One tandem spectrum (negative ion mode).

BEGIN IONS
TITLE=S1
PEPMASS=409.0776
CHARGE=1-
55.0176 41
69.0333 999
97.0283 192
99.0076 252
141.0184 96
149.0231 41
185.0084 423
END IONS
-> Ion C20H14FN4O3S-; neutral C20H15FN4O3S, RDBE 15; structure open. CE 27.5.
Peak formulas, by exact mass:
- 97.0283 C3H3N3O-•
- 141.0184 C7H6FS-
- 185.0084 C8H6FO2S-

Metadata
Organism listed for the study: Wisteria sinensis
MS platform: Q Exactive
Study: Reference metabolome of Wisteria sinensis, several tissues, redundant spectra removed
